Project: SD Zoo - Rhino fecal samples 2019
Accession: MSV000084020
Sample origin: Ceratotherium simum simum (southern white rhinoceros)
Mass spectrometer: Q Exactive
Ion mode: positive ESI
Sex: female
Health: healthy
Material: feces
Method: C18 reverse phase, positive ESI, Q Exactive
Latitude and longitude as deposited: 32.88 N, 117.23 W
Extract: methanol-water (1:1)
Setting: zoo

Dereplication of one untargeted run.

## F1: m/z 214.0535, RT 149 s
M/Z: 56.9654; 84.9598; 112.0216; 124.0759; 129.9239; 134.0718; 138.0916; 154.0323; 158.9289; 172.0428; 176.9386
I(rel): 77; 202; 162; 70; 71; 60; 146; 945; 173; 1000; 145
label: -; -; C5H6NS+ loss of C4H6O3; C7H10NO+ loss of C2H2O2S; -; -; C8H12NO+ loss of CO2S; C7H8NOS+ loss of C2H4O2; -; C7H10NO2S+ loss of C2H2O; -
Interpretation: Likely formula C9H11NO3S ([M+H]+, ion C9H12NO3S+). (p = 0.91)

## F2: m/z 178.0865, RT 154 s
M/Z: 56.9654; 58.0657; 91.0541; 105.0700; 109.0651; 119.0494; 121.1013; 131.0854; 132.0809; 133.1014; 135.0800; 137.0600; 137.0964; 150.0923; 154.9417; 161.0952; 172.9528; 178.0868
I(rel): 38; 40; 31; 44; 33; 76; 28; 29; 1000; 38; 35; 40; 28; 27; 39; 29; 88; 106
label: -; -; -; C8H9+ loss of C2H3NO2; -; C8H7O+ loss of C2H5NO; -; -; C9H10N+ loss of CH2O2; -; -; C8H9O2+ loss of C2H3N; -; -; -; -; -; C10H12NO2+ (precursor)
Interpretation: Likely formula C10H11NO2 ([M+H]+, ion C10H12NO2+). (p = 0.91).
Chance of each structure for C10H11NO2 [M+H]+: 0.11 1,2,3,4-Tetrahydroisoquinoline-3-carboxylic acid, O=C(O)C1Cc2ccccc2CN1; 0.03 O=C(O)C1NCCc2ccccc21; 0.86 other

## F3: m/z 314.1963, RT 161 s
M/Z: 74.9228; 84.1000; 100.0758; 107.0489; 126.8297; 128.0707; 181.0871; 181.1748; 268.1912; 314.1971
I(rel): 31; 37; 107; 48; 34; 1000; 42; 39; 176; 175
label: -; -; C5H10NO+; C7H7O+; -; C6H10NO2+ loss of C10H18O3; C10H13O3+ loss of C6H15NO2; -; C15H26NO3+ loss of CH2O2; C16H28NO5+ (precursor)
Interpretation: Composition C16H28NO5+; not identified further. (p = 0.99)

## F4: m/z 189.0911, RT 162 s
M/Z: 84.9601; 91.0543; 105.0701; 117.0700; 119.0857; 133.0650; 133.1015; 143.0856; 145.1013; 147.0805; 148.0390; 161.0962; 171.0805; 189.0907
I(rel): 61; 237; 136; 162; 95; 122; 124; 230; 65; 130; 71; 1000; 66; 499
label: -; C7H7+ loss of C5H6O2; C8H9+ loss of C4H4O2; C9H9+ loss of C3H4O2; C9H11+ loss of C3H2O2; C9H9O+ loss of C3H4O; C10H13+ loss of C2O2; C11H11+ loss of CH2O2; C11H13+ loss of CO2; C10H11O+ loss of C2H2O; -; C11H13O+ loss of CO; C12H11O+ loss of H2O; C12H13O2+ (precursor)
Interpretation: Composition C12H13O2+; not identified further. (p = 1.00)

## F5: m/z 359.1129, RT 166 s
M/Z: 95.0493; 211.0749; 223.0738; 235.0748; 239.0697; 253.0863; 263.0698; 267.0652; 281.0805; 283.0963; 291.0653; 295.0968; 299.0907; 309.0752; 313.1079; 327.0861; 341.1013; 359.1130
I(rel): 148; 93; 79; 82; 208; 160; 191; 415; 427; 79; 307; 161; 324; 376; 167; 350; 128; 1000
label: C6H7O+; C14H11O2+ loss of C5H8O5; -; C16H11O2+ loss of C3H8O5; C15H11O3+ loss of C4H8O4; C16H13O3+ loss of C3H6O4; C17H11O3+ loss of C2H8O4; C16H11O4+ loss of C3H8O3; C17H13O4+ loss of C2H6O3; C17H15O4+ loss of C2H4O3; C18H11O4+ loss of CH8O3; C18H15O4+ loss of CH2O2 + H2O; -; C18H13O5+ loss of CH6O2; C18H17O5+ loss of CH2O2; C18H15O6+ loss of CH4O; -; C19H19O7+ (precursor)
Interpretation: Composition C19H19O7+; not identified further. (p = 1.00).
Chance of each structure for C19H18O7 [M+H]+: 0.21 Spectomycin A2, COC(=CC(=O)O)C1c2cc3cccc(O)c3c(O)c2C(=O)CC1(C)O; 0.15 B-norviridin enol, COC1C(=O)C(=CO)C2(O)C(=O)c3c(ccc4c3CCC4=O)C2(C)C1O; 0.64 other

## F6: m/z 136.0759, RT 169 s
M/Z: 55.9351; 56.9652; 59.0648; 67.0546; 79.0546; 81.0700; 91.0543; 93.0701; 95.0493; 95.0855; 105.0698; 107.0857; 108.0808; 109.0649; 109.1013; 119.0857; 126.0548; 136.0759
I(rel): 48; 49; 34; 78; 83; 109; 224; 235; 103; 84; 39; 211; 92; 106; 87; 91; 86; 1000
label: -; -; -; C5H7+ loss of C3H3NO; C6H7+ loss of C2H3NO; C6H9+ loss of C2HNO; C7H7+ loss of CH3NO; C7H9+ loss of HNCO; C6H7O+ loss of C2H3N; -; -; -; C7H10N+ loss of CO; C7H9O+ loss of HCN; -; -; -; C8H10NO+ (precursor)
Interpretation: Composition C8H10NO+; not identified further. (p = 1.00)

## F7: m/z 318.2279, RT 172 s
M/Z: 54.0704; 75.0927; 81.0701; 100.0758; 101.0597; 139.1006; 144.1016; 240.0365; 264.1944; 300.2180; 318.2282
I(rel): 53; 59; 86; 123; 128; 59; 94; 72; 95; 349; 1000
label: -; -; C6H9+; C5H10NO+; C5H9O2+; -; C7H14NO2+ loss of C9H18O3; -; -; C16H30NO4+ loss of H2O; C16H32NO5+ (precursor)
Interpretation: Likely formula C16H31NO5 ([M+H]+, ion C16H32NO5+). (p = 0.92)

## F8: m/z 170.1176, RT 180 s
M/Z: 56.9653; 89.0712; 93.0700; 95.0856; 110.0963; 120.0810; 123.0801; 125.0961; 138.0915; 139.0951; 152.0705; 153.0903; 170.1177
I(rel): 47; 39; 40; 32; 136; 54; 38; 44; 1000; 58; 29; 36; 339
label: -; -; -; -; C7H12N+ loss of C2H4O2; C8H10N+ loss of CH6O2; -; C8H13O+ loss of CH3NO; C8H12NO+ loss of CH4O; -; -; -; C9H16NO2+ (precursor)
Interpretation: Likely formula C9H15NO2 ([M+H]+, ion C9H16NO2+). (p = 0.75)

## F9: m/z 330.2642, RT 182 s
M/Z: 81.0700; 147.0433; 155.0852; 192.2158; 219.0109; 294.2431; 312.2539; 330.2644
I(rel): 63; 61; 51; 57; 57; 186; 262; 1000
label: C6H9+; -; C12H11+ loss of C6H25NO4; -; -; C18H32NO2+ loss of 2 H2O; C18H34NO3+ loss of H2O; C18H36NO4+ (precursor)
Interpretation: Composition C18H36NO4+; not identified further. (p = 1.00)

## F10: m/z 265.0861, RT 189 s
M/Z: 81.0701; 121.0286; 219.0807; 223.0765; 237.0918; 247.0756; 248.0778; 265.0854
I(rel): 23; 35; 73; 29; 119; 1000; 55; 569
label: -; -; C16H11O+ loss of CH2O2; -; C16H13O2+ loss of CO; C17H11O2+ loss of H2O; -; C17H13O3+ (precursor)
Interpretation: Likely formula C17H12O3 ([M+H]+, ion C17H13O3+). (p = 0.96)

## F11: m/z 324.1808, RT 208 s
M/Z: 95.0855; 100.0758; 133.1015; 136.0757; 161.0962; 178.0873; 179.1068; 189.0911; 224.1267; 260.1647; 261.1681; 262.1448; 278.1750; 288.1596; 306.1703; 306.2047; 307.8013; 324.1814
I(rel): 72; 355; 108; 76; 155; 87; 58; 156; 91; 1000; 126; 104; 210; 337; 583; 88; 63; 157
label: C7H11+; C5H10NO+; C10H13+ loss of C7H13NO5; C8H10NO+ loss of C9H16O4; C11H13O+ loss of C6H13NO4; C10H12NO2+ loss of C7H14O3; C11H15O2+ loss of C6H11NO3; C12H13O2+ loss of C5H13NO3; -; C16H22NO2+ loss of CH2O2 + H2O; -; C15H20NO3+ loss of C2H6O2; C16H24NO3+ loss of CH2O2; C17H22NO3+ loss of 2 H2O; C17H24NO4+ loss of H2O; -; -; C17H26NO5+ (precursor)
Interpretation: Composition C17H26NO5+; not identified further. (p = 1.00)

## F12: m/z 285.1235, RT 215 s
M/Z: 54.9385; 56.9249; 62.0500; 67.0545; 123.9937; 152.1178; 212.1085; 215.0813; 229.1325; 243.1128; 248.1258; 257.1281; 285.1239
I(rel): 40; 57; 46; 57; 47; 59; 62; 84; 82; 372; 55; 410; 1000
label: -; -; -; C5H7+; -; -; -; C12H11N2O2+ loss of C4H6O; -; C14H15N2O2+ loss of C2H2O; -; C15H17N2O2+ loss of CO; C16H17N2O3+ (precursor)
Interpretation: Composition C16H17N2O3+; not identified further. This ion alone may not settle the call. (p = 0.92)

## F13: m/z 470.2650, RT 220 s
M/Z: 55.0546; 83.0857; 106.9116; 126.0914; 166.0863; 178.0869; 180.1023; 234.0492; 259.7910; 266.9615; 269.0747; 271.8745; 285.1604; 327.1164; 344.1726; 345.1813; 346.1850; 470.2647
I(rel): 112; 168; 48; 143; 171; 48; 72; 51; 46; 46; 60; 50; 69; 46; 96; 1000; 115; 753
label: C4H7+; C6H11+; -; C7H12NO+; C9H12NO2+; C10H12NO2+; C10H14NO2+; -; -; -; -; -; C17H21N2O2+ loss of C9H15NO3; -; -; C19H25N2O4+ loss of C7H11NO; -; C26H36N3O5+ (precursor)
Interpretation: Composition C26H36N3O5+; not identified further. May be an in-source fragment. (p = 0.92)

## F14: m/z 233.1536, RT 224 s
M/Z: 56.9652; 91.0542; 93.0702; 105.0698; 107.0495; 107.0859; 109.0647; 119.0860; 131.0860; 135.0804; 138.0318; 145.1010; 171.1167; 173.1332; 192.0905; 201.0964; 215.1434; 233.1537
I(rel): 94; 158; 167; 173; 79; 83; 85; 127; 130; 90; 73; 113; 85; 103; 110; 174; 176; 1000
label: -; C7H7+ loss of C8H14O2; C7H9+ loss of C8H12O2; C8H9+ loss of C7H12O2; C7H7O+ loss of C8H14O; C8H11+ loss of C7H10O2; C7H9O+ loss of C8H12O; C9H11+ loss of C6H10O2; C10H11+ loss of C5H10O2; C9H11O+ loss of C6H10O; -; C11H13+ loss of C4H8O2; C13H15+ loss of C2H6O2; C13H17+ loss of C2H4O2; -; -; C15H19O+ loss of H2O; C15H21O2+ (precursor)
Interpretation: Composition C15H21O2+; not identified further. (p = 0.99).
Chance of each structure for C15H20O2 [M+H]+: 0.13 Isovelleral, CC1(C)CC2C=C(C=O)C3(C=O)CC3(C)C2C1; 0.10 Helenine, C=C1C(=O)OC2CC3(C)CCCC(C)C3=CC12; 0.03 Cc1coc2c1CC1(C)C(C)CCC(=O)C1C2; 0.74 other

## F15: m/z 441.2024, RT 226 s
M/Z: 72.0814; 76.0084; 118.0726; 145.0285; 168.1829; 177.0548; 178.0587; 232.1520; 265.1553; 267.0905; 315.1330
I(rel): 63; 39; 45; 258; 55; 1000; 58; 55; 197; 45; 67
label: C4H10N+; -; -; C9H5O2+; -; C10H9O3+ feruloyl acylium; -; -; C14H21N2O3+ loss of C10H8O3; -; -
Interpretation: [M+H]+ of C24H28N2O6: Diferuloyl putrescine, COc1cc(C=CC(=O)NCCCCNC(=O)C=Cc2ccc(O)c(OC)c2)ccc1O. Class: Cinnamic acids and derivatives. (p = 0.93).
Chance of each structure for C24H28N2O6 [M+H]+: 0.93 Diferuloyl putrescine, COc1cc(C=CC(=O)NCCCCNC(=O)C=Cc2ccc(O)c(OC)c2)ccc1O; 0.07 other

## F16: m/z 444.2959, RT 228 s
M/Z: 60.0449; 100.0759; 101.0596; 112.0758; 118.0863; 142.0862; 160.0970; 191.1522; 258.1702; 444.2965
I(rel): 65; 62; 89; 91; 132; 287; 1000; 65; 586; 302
label: C2H6NO+; C5H10NO+; C5H9O2+; C6H10NO+; C5H12NO2+; C7H12NO2+; C7H14NO3+; -; C13H24NO4+ loss of C10H18O3; C23H42NO7+ (precursor)
Interpretation: Best ion formula, uncertain: C23H42NO7+. (p = 0.82)

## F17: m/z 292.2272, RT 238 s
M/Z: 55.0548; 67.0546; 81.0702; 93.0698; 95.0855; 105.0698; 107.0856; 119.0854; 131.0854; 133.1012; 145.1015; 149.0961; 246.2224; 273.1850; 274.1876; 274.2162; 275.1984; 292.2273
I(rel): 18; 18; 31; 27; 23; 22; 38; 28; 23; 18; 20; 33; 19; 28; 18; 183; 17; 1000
label: C4H7+; C5H7+; C6H9+; C7H9+ loss of C11H21NO2; C7H11+ loss of C11H19NO2; C8H9+ loss of C10H21NO2; C8H11+ loss of C10H19NO2; C9H11+ loss of C9H19NO2; C10H11+ loss of C8H19NO2; C10H13+ loss of C8H17NO2; C11H13+ loss of C7H17NO2; C10H13O+ loss of C8H17NO; C17H28N+ loss of CH2O2; -; -; C18H28NO+ loss of H2O; -; C18H30NO2+ (precursor)
Interpretation: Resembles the [M+H-2H2O]+ spectrum of FA 18:2;O3 (m/z 293.2111); the precursor differs by +HN -O. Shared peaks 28, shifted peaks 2. Ion formula C18H30NO2+. The scaffold is a hypothesis.

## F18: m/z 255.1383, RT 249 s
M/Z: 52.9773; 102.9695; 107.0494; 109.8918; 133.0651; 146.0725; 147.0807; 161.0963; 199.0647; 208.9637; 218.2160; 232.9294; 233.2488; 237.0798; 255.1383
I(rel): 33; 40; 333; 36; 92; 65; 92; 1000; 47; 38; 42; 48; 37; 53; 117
label: -; -; C7H7O+ loss of C10H12O; -; C9H9O+ loss of C8H10O; -; C10H11O+ loss of C7H8O; C11H13O+ loss of C6H6O; -; -; -; -; -; -; C17H19O2+ (precursor)
Interpretation: Composition C17H19O2+; not identified further. (p = 1.00).
Chance of each structure for C17H18O2 [M+H]+: 0.14 4-[1-(4-hydroxyphenyl)cyclopentyl]phenol, Oc1ccc(C2(c3ccc(O)cc3)CCCC2)cc1; 0.86 other

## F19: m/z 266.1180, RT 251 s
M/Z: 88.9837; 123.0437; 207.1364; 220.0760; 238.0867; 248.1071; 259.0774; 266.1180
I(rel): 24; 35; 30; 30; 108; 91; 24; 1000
label: -; C7H7O2+ loss of C10H9N; -; C15H10NO+ loss of C2H6O; C15H12NO2+ loss of C2H4; C17H14NO+ loss of H2O; -; C17H16NO2+ (precursor)
Interpretation: Composition C17H16NO2+; not identified further. (p = 1.00)

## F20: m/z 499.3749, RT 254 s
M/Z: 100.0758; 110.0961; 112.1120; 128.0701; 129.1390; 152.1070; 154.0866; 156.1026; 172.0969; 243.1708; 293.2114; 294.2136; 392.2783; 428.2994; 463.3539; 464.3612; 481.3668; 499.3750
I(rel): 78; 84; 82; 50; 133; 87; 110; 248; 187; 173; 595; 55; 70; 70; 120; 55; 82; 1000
label: C5H10NO+; C7H12N+; C7H14N+; C6H10NO2+; C7H17N2+; C9H14NO+; C8H12NO2+; C8H14NO2+; C8H14NO3+; C12H23N2O3+; C18H29O3+; -; -; -; C27H47N2O4+ loss of 2 H2O; -; -; C27H51N2O6+ (precursor)
Interpretation: Composition C27H51N2O6+; not identified further. Class: Fatty Acyls. (p = 0.95)

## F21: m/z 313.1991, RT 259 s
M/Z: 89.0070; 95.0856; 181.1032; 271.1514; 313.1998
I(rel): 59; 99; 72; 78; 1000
label: -; C7H11+; -; C12H24NaO5+ loss of C3H6; C15H30NaO5+ (precursor)
Interpretation: Likely formula C15H30O5 ([M+Na]+, ion C15H30NaO5+). This ion alone may not settle the call. (p = 0.91)

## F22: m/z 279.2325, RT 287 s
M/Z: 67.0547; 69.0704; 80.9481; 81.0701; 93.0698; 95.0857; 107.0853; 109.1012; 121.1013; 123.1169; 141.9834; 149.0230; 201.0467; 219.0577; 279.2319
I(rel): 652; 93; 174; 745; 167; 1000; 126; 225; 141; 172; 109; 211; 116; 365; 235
label: C5H7+; C5H9+; -; C6H9+ loss of C12H22O2; C7H9+ loss of C11H22O2; C7H11+ loss of C11H20O2; C8H11+ loss of C10H20O2; C8H13+ loss of C10H18O2; C9H13+ loss of C9H18O2; C9H15+ loss of C9H16O2; -; -; -; -; C18H31O2+ (precursor)
Interpretation: Composition C18H31O2+; not identified further. Class: Fatty Acyls. (p = 1.00)

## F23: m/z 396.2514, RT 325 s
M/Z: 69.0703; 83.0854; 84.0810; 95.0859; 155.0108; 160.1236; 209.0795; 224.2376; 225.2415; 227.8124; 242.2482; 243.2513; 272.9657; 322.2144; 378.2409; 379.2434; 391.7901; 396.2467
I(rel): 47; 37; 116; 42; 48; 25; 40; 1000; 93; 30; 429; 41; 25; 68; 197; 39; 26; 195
label: C5H9+; C6H11+; C5H10N+; C7H11+; C3H8O5P+; -; -; C15H30N+ loss of C3H9O6P; -; -; C15H32NO+ loss of C3H7O5P; -; -; C15H33NO4P+ loss of C3H6O2; C18H37NO5P+ loss of H2O; -; -; C18H39NO6P+ (precursor)
Interpretation: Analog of LPE O-16:1; mass difference -42.0470, -C3H6. 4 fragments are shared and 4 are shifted. That gives C18H38NO6P ([M+H]+). Probably C3H6 fewer (shorter chain); the site is not known. The link is tentative.

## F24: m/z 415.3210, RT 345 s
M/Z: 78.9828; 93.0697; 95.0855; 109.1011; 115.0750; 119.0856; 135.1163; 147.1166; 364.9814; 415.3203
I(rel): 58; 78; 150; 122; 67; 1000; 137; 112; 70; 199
label: -; C7H9+; C7H11+; C8H13+; C6H11O2+; C9H11+; C10H15+; C11H15+; -; C27H43O3+ (precursor)
Interpretation: Composition C27H43O3+; not identified further. (p = 1.00)

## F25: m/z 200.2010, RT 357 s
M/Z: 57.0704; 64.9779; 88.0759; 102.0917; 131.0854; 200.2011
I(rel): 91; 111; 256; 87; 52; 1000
label: C4H9+ loss of C8H17NO; -; C4H10NO+ loss of C8H16; C5H12NO+ loss of C7H14; -; C12H26NO+ (precursor)
Interpretation: Likely formula C12H25NO ([M+H]+, ion C12H26NO+). (p = 0.94).
Chance of each structure for C12H25NO [M+H]+: 0.42 Dodecanamide, CCCCCCCCCCCC(N)=O; 0.04 N-octylbutanamide, CCCCCCCCNC(=O)CCC; 0.54 other

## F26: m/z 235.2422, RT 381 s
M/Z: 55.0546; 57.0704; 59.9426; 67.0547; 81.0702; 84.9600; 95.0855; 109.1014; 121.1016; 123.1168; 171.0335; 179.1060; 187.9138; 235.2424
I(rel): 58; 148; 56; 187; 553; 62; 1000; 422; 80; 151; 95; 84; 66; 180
label: C4H7+ loss of C13H24; C4H9+ loss of C13H22; -; C5H7+ loss of C12H24; C6H9+ loss of C11H22; -; C7H11+ loss of C10H20; C8H13+ loss of C9H18; C9H13+ loss of C8H18; C9H15+ loss of C8H16; -; -; -; C17H31+ (precursor)
Interpretation: Composition C17H31+; not identified further. (p = 1.00).
Chance of each structure: 0.07 heptadeca-8,10-dien-7-ol, CCCCCCC=CC=CC(O)CCCCCC as [M+H-H2O]+; 0.07 heptadeca-9,11-dien-8-ol, CCCCCC=CC=CC(O)CCCCCCC as [M+H-H2O]+; 0.07 heptadeca-7,9-dien-6-ol, CCCCCCCC=CC=CC(O)CCCCC as [M+H-H2O]+; 0.07 3Z,6Z,9Z-Heptadecatriene, CCC=CCC=CCC=CCCCCCCC as [M+H]+; 0.72 other

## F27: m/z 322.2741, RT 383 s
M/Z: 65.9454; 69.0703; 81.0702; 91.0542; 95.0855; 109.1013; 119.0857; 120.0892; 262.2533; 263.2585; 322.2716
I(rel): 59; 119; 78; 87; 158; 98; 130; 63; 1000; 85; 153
label: -; C5H9+; C6H9+; C7H7+; C7H11+; C8H13+; C9H11+; -; C18H32N+ loss of C2H4O2; -; C20H36NO2+ (precursor)
Interpretation: Composition C20H36NO2+; not identified further. (p = 0.99)

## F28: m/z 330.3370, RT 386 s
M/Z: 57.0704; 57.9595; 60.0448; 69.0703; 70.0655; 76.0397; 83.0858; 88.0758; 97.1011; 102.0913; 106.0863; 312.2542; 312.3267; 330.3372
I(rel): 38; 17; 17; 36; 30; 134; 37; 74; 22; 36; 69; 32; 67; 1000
label: C4H9+; -; -; C5H9+; -; -; C6H11+; -; C7H13+; -; -; -; C20H42NO+ loss of H2O; C20H44NO2+ (precursor)
Interpretation: Composition C20H44NO2+; not identified further. (p = 1.00)

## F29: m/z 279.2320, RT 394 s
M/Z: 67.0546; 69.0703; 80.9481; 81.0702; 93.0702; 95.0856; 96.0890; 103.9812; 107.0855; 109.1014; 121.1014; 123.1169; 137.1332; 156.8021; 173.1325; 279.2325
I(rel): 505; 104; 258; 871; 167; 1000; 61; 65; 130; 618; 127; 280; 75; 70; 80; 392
label: C5H7+; C5H9+; -; C6H9+ loss of C12H22O2; C7H9+ loss of C11H22O2; C7H11+ loss of C11H20O2; -; -; C8H11+ loss of C10H20O2; C8H13+ loss of C10H18O2; C9H13+ loss of C9H18O2; C9H15+ loss of C9H16O2; C10H17+ loss of C8H14O2; -; -; C18H31O2+ (precursor)
Interpretation: Composition C18H31O2+; not identified further. Class: Fatty Acyls. (p = 1.00)
